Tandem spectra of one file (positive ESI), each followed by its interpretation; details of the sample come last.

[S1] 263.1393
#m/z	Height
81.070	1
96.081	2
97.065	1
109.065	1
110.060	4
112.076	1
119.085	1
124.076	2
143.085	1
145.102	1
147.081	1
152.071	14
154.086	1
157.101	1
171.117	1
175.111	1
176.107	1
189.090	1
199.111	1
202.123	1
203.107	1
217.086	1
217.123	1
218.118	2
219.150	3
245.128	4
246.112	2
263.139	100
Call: The ion is C14H19N2O3+. Another ion of the same compound would help confirm this. RT = 250 s

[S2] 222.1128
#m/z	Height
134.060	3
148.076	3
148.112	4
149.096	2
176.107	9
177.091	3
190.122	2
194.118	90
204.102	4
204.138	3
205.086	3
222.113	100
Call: Assigned ions: 204.102 C12H14NO2+, 194.118 C11H16NO2+, 176.107 C11H14NO+, 148.112 C10H14N+. The ion is C12H16NO3+. RT = 250 s

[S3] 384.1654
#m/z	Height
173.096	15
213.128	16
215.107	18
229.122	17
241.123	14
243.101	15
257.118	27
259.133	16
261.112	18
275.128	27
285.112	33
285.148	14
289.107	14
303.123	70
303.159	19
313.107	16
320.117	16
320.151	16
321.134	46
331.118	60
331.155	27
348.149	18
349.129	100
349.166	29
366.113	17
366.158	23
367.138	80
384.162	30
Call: Fragment formulas: 367.138 C18H23O8+, 349.129 C18H21O7+, 303.123 C17H19O5+. The ion is C18H26NO8+. RT = 252 s

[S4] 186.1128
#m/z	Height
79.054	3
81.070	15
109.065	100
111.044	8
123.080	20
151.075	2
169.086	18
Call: Fragments: 169.086 C9H13O3+, 151.075 C9H11O2+, 109.065 C7H9O+, 81.070 C6H9+, 79.054 C6H7+. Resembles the [M+H]+ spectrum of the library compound (NCC1(CC(=O)O)CC2CCCC21, m/z 184.1332); the precursor differs by +O -CH2. Ion C9H16NO3+, neutral C9H15NO3. The link is tentative. RT = 247 s

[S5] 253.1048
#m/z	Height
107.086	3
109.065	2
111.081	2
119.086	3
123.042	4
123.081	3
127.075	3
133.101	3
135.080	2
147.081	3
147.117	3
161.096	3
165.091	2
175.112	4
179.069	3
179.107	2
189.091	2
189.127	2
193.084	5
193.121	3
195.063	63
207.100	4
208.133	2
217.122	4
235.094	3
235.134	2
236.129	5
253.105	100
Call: Fragment formulas: 195.063 C8H12NaO4+, 193.084 C9H14NaO3+, 161.096 C11H13O+, 123.042 C5H8NaO2+. Likely formula C11H18O5 ([M+Na]+, ion C11H18NaO5+). RT = 254 s

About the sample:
Source given for the study: environmental samples
Instrument: Q Exactive
Preparation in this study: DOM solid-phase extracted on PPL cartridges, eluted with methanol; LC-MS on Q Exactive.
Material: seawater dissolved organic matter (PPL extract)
Setting: water depth 900 m
Extract: PPL solid-phase extraction, methanol
Dataset: DOM - Patagonia Fjord
Keywords: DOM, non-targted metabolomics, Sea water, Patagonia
